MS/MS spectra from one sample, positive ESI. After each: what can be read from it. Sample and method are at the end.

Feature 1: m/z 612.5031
above 40% of base peak:
133.0858
10-40%:
177.1119,300.8354
below 10%:
97.1008 [C7H13+],111.1166 [C8H15+],117.0910 [C6H13O2+],125.1321,221.0836,221.1373,313.3106,318.8459,327.1956,328.8293,355.0732,357.0683,357.1451,371.2293,510.7458
ID: C32H70NO9+; most likely C32H66O9 as [M+NH4]+. No structure assigned. Likely class: Organooxygen compounds. (p = 0.92). RT = 626 s.
Ranked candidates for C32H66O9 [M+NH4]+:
- CCCCCCCCCCCCCCCCOCCOCCOCCOCCOCCOCCOCCOCCO: 50%
- something else: 50%

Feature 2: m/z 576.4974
above 40% of base peak:
95.0849 [C7H11+],137.1318 [C10H17+],279.2314 [C18H31O2+],295.2249,559.4717 [C36H63O4+ (loss of NH3)]
10-40%:
91.1087,107.0851 [C8H11+],109.1002 [C8H13+],117.8345,123.0808 [C8H11O+],123.1166 [C9H15+],135.1156,223.1662,296.2278,324.9955,371.1671,473.3272,558.4485
ID: The ion is C36H66NO4+. (p = 0.95). RT = 697 s

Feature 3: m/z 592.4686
above 40% of base peak:
104.1068 [C5H14NO+],592.4694 [precursor]
10-40%:
184.0732 [C5H15NO4P+]
below 10%:
124.9998 [C2H6O4P+]
ID: [M+H]+ of LPC O-24:1, C32H66NO6P. (p = 0.94). RT = 874 s

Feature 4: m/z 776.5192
above 40% of base peak:
146.9816 [C2H5NaO4P+],184.0731,593.4534
10-40%:
185.0768,571.4720 [C37H63O4+],717.4459 [C39H67NaO8P+ (loss of C3H9N)]
below 10%:
124.9998,186.0774,285.2419 [C17H33O3+],489.2371,776.5151 [precursor]
ID: The ion is C42H76NNaO8P+. Likely class: Glycerophospholipids. (p = 0.93). RT = 993 s

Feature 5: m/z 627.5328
above 40% of base peak:
341.3044 [C21H41O3+],627.5339 [precursor]
10-40%:
91.0538 [C7H7+],93.0695 [C7H9+],95.0852 [C7H11+],97.1008 [C7H13+],105.0696 [C8H9+],109.1009 [C8H13+],119.0853 [C9H11+],121.1009 [C9H13+],123.1166 [C9H15+],133.1011 [C10H13+],203.1791 [C15H23+],395.3142 [C24H43O4+]
below 10%:
107.0851 [C8H11+],117.0695 [C9H9+],131.0853 [C10H11+],147.1165 [C11H15+]
ID: The ion is C41H71O4+. Likely class: Glycerolipids. (p = 0.96). RT = 1022 s

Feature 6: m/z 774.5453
above 40% of base peak:
184.0731 [C5H15NO4P+]
10-40%:
185.0768,385.2732 [C25H37O3+]
below 10%:
91.0538,93.0695,105.0698,119.0854,124.9996,131.0852,145.1010,186.0777,292.2993 [C20H38N+],390.2763 [C20H41NO4P+]
ID: The ion is C45H77NO7P+. Likely class: Glycerophospholipids. (p = 0.99). RT = 1186 s

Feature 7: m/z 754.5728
above 40% of base peak:
363.2892 [C23H39O3+]
10-40%:
294.3152 [C20H40N+],392.2921 [C20H43NO4P+]
below 10%:
93.0695,95.0853 [C7H11+],107.0853,109.1010 [C8H13+],119.0854,121.1011 [C9H13+],123.1168,129.0546,135.1168,159.1168,184.0733,205.1952,391.3207
ID: The ion is C43H81NO7P+. Likely class: Glycerophospholipids. (p = 1.00). RT = 1347 s

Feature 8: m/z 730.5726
above 40% of base peak:
392.2783 [C23H38NO4+]
10-40%:
339.2941,712.4995
ID: The ion is C41H81NO7P+. Likely class: Glycerophospholipids. (p = 0.98). RT = 1376 s

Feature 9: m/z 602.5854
above 40% of base peak:
262.2526 [C18H32N+]
10-40%:
250.2527 [C17H32N+],280.2632 [C18H34NO+]
below 10%:
236.2372,264.2681 [C18H34N+],340.3570
ID: The ion is C40H76NO2+. Likely class: Fatty Acyls. (p = 1.00). RT = 1419 s

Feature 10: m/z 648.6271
above 40% of base peak:
264.2681 [C18H34N+],648.6296 [precursor]
10-40%:
252.2673 [C17H34N+],282.2791 [C18H36NO+],298.2746 [C18H36NO2+],630.6151 [C42H80NO2+ (loss of H2O)]
below 10%:
95.0857 [C7H11+],97.1005 [C7H13+],109.1007 [C8H13+],111.1170 [C8H15+],151.1479,262.2530 [C18H32N+],280.2630 [C18H34NO+],300.2885,368.3867,400.1353,592.3590,593.8326
ID: Fragments are those of a ceramide. Mass fits Cer 18:1;O2/24:1, C42H81NO3, as [M+H]+. RT = 1462 s

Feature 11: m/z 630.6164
above 40% of base peak:
262.2528 [C18H32N+]
10-40%:
250.2529 [C17H32N+],264.2682 [C18H34N+],280.2633 [C18H34NO+]
below 10%:
252.2684 [C17H34N+],282.2788 [C18H36NO+],368.3887,612.6081
ID: Cer 42:2;O2, C42H81NO3, [M+H-H2O]+; ceramide by its class-specific fragments. RT = 1471 s

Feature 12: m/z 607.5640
above 40% of base peak:
607.5654 [precursor]
10-40%:
95.0852 [C7H11+],97.1009 [C7H13+],109.1010 [C8H13+],123.1167 [C9H15+],267.2681 [C18H35O+]
below 10%:
111.1167 [C8H15+],125.1324 [C9H17+],137.1324 [C10H17+],151.1480 [C11H19+],165.1636 [C12H21+],179.1788 [C13H23+],193.1951,249.2577 [C18H33+],495.2653
ID: The ion is C39H75O4+. Likely class: Glycerolipids. (p = 1.00). RT = 1497 s

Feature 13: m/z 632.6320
above 40% of base peak:
264.2684 [C18H34N+]
10-40%:
252.2685 [C17H34N+],282.2790 [C18H36NO+]
below 10%:
368.3885
ID: The ion is C42H82NO2+. Likely class: Sphingolipids. (p = 1.00). RT = 1515 s

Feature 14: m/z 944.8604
above 40% of base peak:
926.8528 [C60H112NO5+ (loss of H2O)]
10-40%:
425.4149 [C31H53+],575.4914 [C36H65NO4+•],615.6569,616.7257,623.8489,662.4103,687.5328,909.0139,927.9127
below 10%:
265.2521 [C18H33O+],576.3212,577.6906,601.5555 [C40H73O3+],633.6095,689.1393,796.9780,879.7155
ID: The ion is C60H114NO6+. Likely class: Glycerolipids. (p = 0.98). RT = 1660 s

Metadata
Organism or sample type: Homo sapiens
MS platform: LTQ Velos ETD
Sample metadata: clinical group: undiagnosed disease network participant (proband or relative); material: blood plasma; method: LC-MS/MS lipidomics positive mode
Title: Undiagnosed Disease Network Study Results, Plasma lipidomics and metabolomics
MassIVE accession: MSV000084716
